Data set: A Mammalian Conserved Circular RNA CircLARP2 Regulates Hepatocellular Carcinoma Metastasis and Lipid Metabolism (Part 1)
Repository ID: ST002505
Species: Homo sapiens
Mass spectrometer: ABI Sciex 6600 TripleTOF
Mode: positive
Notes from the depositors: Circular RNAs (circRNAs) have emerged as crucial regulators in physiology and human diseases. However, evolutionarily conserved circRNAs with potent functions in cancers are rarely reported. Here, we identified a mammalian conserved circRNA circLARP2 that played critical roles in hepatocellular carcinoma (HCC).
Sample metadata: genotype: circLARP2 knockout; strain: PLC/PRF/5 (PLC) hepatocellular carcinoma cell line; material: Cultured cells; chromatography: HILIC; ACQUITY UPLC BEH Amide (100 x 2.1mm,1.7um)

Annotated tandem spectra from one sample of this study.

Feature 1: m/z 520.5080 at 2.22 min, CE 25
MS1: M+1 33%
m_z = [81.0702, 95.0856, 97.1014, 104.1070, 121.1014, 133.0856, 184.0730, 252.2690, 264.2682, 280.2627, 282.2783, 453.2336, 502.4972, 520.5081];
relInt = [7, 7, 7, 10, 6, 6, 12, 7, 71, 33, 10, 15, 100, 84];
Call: Lipid: Cer 18:1;O2/16:0 (C34H67NO3, [M+H-H2O]+).
Peak formulas, by exact mass: 81.0702: C6H9+; 95.0856: C7H11+; 97.1014: C7H13+; 121.1014: C9H13+; 252.2690: C17H34N+; 264.2682: C18H34N+; 280.2627: C18H34NO+; 502.4972: C34H64NO+ loss of H2O; 520.5081: C34H66NO2+ (precursor)

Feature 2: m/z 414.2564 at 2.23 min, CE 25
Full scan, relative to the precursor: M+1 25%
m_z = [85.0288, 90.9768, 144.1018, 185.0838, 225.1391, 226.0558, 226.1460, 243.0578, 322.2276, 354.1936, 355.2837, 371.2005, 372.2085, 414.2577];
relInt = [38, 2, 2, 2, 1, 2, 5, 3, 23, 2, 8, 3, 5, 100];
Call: No confident match or formula.

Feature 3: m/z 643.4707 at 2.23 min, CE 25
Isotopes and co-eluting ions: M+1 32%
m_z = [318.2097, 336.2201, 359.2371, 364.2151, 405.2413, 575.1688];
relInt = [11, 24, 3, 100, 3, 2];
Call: Not annotated.

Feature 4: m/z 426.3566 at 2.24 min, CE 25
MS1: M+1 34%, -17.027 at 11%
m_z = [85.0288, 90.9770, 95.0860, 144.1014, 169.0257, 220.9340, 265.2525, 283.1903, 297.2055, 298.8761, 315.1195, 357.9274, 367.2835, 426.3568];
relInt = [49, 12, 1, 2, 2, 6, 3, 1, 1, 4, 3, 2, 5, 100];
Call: Fragments are those of a acylcarnitine. Mass fits CAR 18:1, C25H47NO4, as [M+H]+.
Peak formulas, by exact mass: 85.0288: C4H5O2+; 265.2525: C18H33O+ loss of C7H15NO3; 367.2835: C22H39O4+ loss of C3H9N; 426.3568: C25H48NO4+ (precursor)

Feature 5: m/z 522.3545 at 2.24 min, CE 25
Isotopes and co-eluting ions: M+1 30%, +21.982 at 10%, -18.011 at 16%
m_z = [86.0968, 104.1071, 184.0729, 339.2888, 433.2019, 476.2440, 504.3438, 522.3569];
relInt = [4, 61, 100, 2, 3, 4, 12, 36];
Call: Fragments are those of a lysophosphatidylcholine. Mass fits LPC 18:1, C26H52NO7P, as [M+H]+.
Peak formulas, by exact mass: 86.0968: C5H12N+; 104.1071: C5H14NO+; 184.0729: C5H15NO4P+; 504.3438: C26H51NO6P+ loss of H2O; 522.3569: C26H53NO7P+ (precursor)

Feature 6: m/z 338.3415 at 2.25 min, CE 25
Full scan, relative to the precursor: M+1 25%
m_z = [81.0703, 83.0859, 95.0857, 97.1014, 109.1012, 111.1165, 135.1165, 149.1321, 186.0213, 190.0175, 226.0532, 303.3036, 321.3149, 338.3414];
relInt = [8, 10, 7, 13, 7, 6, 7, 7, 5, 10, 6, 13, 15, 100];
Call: Ion formula C22H44NO+; adduct and structure open.
Peak formulas, by exact mass: 81.0703: C6H9+; 83.0859: C6H11+; 95.0857: C7H11+; 97.1014: C7H13+; 109.1012: C8H13+; 111.1165: C8H15+; 135.1165: C10H15+; 149.1321: C11H17+ loss of C11H27NO; 321.3149: C22H41O+ loss of NH3; 338.3414: C22H44NO+ (precursor)

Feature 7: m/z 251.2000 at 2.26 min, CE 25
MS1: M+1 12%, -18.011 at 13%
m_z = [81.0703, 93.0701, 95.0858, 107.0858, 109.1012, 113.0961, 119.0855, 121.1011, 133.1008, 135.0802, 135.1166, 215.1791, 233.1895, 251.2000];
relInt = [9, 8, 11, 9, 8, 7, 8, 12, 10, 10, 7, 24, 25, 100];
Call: Ion formula C16H27O2+; adduct and structure open.
Peak formulas, by exact mass: 81.0703: C6H9+ loss of C10H18O2; 93.0701: C7H9+ loss of C9H18O2; 95.0858: C7H11+ loss of C9H16O2; 107.0858: C8H11+ loss of C8H16O2; 109.1012: C8H13+ loss of C8H14O2; 113.0961: C7H13O+ loss of C9H14O; 119.0855: C9H11+ loss of C7H16O2; 121.1011: C9H13+ loss of C7H14O2; 133.1008: C10H13+ loss of C6H14O2; 135.0802: C9H11O+ loss of C7H16O; 135.1166: C10H15+ loss of C6H12O2; 215.1791: C16H23+ loss of 2 H2O; 233.1895: C16H25O+ loss of H2O; 251.2000: C16H27O2+ (precursor)

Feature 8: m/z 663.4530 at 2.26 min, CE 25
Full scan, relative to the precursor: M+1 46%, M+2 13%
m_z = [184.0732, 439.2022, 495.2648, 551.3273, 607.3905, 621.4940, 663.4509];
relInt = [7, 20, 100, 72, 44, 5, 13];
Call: C42H63O4P, seen as [M+H]+. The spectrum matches Tris(2,4-di-tert-butylphenyl)phosphate, CC(C)(C)c1ccc(OP(=O)(Oc2ccc(C(C)(C)C)cc2C(C)(C)C)Oc2ccc(C(C)(C)C)cc2C(C)(C)C)c(C(C)(C)C)c1 (MSI level 2). A positional isomer or stereoisomer could give the same spectrum. Compound class: Organic acids and derivatives / Organic phosphoric acids and derivatives.
Peak formulas, by exact mass: 439.2022: C26H32O4P+; 495.2648: C30H40O4P+ loss of C12H24; 551.3273: C34H48O4P+ loss of C8H16; 607.3905: C38H56O4P+ loss of C4H8; 663.4509: C42H64O4P+ (precursor)

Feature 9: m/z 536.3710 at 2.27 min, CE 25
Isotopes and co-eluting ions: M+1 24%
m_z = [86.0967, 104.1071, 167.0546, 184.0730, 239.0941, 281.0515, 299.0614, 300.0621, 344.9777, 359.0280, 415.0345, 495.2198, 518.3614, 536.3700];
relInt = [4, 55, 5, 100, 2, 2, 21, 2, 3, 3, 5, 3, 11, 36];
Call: lysophosphatidylcholine; LPC 19:1; C27H54NO7P; [M+H]+. Double-bond position and branching are not determined.
Peak formulas, by exact mass: 86.0967: C5H12N+; 104.1071: C5H14NO+; 184.0730: C5H15NO4P+; 518.3614: C27H53NO6P+ loss of H2O; 536.3700: C27H55NO7P+ (precursor)

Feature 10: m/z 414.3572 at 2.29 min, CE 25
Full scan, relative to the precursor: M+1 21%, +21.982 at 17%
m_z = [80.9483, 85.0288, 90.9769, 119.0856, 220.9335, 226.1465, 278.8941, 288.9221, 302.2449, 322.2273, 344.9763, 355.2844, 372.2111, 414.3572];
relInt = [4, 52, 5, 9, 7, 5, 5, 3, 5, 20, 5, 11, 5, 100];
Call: Ion formula C24H48NO4+; adduct and structure open. Likely class: Fatty Acyls.
Peak formulas, by exact mass: 85.0288: C4H5O2+; 119.0856: C9H11+; 355.2844: C21H39O4+ loss of C3H9N; 414.3572: C24H48NO4+ (precursor)

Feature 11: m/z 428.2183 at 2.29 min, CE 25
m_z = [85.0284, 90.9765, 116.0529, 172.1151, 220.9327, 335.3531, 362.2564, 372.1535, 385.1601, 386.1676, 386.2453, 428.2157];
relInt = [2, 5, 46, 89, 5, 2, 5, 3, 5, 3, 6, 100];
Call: Not annotated.

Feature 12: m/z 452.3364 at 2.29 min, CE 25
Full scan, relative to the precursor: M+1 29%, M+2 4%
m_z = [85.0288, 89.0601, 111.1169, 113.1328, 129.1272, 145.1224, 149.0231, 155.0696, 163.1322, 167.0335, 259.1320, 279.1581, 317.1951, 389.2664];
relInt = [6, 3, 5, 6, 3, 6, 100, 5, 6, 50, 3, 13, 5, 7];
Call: Likely formula C26H42O5 ([M+NH4]+, ion C26H46NO5+). Likely class: Benzene and substituted derivatives.
Peak formulas, by exact mass: 85.0288: C4H5O2+; 111.1169: C8H15+; 113.1328: C8H17+; 145.1224: C8H17O2+; 149.0231: C8H5O3+; 155.0696: C8H11O3+; 163.1322: C8H19O3+; 167.0335: C8H7O4+

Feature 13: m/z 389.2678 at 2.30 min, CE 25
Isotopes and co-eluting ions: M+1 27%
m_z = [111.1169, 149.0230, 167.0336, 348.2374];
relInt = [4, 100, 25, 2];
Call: Ion formula C24H37O4+; adduct and structure open. Likely class: Benzene and substituted derivatives.
Peak formulas, by exact mass: 149.0230: C8H5O3+; 167.0336: C8H7O4+

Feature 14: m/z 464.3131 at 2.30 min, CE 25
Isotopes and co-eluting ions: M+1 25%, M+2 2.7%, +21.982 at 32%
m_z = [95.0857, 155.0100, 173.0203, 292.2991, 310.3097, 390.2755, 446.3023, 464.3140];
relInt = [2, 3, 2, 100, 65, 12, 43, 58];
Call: Likely formula C23H46NO6P ([M+H]+, ion C23H47NO6P+). Likely class: Glycerophospholipids.
Peak formulas, by exact mass: 292.2991: C20H38N+ loss of C3H9O6P; 310.3097: C20H40NO+ loss of C3H7O5P; 446.3023: C23H45NO5P+ loss of H2O; 464.3140: C23H47NO6P+ (precursor)
Possible structures for C23H46NO6P [M+H]+ (probability): CCCCCC=CCC=CCCCCCCCCNCCOP(=O)(O)OCC(O)CO (in silico), p=0.13; not listed, p=0.87

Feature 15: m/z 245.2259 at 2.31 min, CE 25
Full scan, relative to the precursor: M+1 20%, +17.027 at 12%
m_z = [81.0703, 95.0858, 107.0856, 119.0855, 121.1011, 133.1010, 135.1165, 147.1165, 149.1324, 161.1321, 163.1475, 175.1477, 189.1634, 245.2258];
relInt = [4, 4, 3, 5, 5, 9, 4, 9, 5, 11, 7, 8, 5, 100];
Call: Ion formula C18H29+; adduct and structure open. May be an in-source fragment.
Peak formulas, by exact mass: 81.0703: C6H9+ loss of C12H20; 95.0858: C7H11+ loss of C11H18; 107.0856: C8H11+ loss of C10H18; 119.0855: C9H11+ loss of C9H18; 121.1011: C9H13+ loss of C9H16; 133.1010: C10H13+ loss of C8H16; 135.1165: C10H15+ loss of C8H14; 147.1165: C11H15+ loss of C7H14; 149.1324: C11H17+ loss of C7H12; 161.1321: C12H17+ loss of C6H12; 163.1475: C12H19+ loss of C6H10; 175.1477: C13H19+ loss of C5H10; 189.1634: C14H21+ loss of C4H8; 245.2258: C18H29+ (precursor)

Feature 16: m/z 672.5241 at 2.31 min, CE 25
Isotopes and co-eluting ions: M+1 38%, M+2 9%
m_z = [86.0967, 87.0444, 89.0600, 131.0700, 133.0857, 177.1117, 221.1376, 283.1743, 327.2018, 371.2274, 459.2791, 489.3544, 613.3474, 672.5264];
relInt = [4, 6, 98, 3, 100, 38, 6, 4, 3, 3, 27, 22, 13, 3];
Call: Likely formula C34H70O11 ([M+NH4]+, ion C34H74NO11+). Likely class: Organooxygen compounds.
Peak formulas, by exact mass: 87.0444: C4H7O2+; 89.0600: C4H9O2+; 133.0857: C6H13O3+; 177.1117: C8H17O4+; 221.1376: C10H21O5+; 459.2791: C20H43O11+; 672.5264: C34H74NO11+ (precursor)
Possible structures for C34H70O11 [M+NH4]+ (probability): CCCCCCCCCCCCCCOCCOCCOCCOCCOCCOCCOCCOCCOCCOCCO, p=0.28; CCCCCCCCCCCCC(C)OCCOCCOCCOCCOCCOCCOCCOCCOCCOCCO (in silico), p=0.05; not listed, p=0.67

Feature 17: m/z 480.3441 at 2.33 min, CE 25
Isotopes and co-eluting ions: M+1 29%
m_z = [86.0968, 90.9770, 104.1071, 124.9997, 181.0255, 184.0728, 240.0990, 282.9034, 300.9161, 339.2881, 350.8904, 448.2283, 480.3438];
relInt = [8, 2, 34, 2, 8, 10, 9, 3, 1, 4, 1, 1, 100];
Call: Likely formula C24H50NO6P ([M+H]+, ion C24H51NO6P+). Likely class: Glycerophospholipids.
Peak formulas, by exact mass: 86.0968: C5H12N+; 104.1071: C5H14NO+; 124.9997: C2H6O4P+; 181.0255: C5H10O5P+; 184.0728: C5H15NO4P+; 240.0990: C8H19NO5P+; 480.3438: C24H51NO6P+ (precursor)

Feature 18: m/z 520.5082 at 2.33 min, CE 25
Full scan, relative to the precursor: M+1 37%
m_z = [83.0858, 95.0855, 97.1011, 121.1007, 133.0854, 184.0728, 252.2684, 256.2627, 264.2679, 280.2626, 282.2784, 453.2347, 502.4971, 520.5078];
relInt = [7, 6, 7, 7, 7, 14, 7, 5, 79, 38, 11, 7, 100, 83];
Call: Head-group and chain ions give ceramide: Cer 18:1;O2/16:0, C34H67NO3, [M+H-H2O]+. Double-bond positions are not determined.
Peak formulas, by exact mass: 83.0858: C6H11+; 95.0855: C7H11+; 97.1011: C7H13+; 121.1007: C9H13+; 252.2684: C17H34N+; 264.2679: C18H34N+; 282.2784: C18H36NO+; 502.4971: C34H64NO+ loss of H2O; 520.5078: C34H66NO2+ (precursor)

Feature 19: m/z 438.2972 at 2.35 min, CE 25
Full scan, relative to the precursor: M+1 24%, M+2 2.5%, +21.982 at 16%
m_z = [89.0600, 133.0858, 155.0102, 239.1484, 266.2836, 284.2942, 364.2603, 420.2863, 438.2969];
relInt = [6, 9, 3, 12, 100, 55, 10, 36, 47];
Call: Lipid LPE O-16:1 (C21H44NO6P, [M+H]+), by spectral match. (ether lysophosphatidylethanolamine).
Peak formulas, by exact mass: 155.0102: C3H8O5P+; 266.2836: C18H36N+ loss of C3H9O6P; 284.2942: C18H38NO+ loss of C3H7O5P; 364.2603: C18H39NO4P+ loss of C3H6O2; 420.2863: C21H43NO5P+ loss of H2O; 438.2969: C21H45NO6P+ (precursor)

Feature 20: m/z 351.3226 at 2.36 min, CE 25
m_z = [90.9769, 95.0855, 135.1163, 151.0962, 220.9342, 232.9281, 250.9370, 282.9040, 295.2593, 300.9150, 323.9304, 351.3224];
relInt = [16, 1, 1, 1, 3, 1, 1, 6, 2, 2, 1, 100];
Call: Unknown.
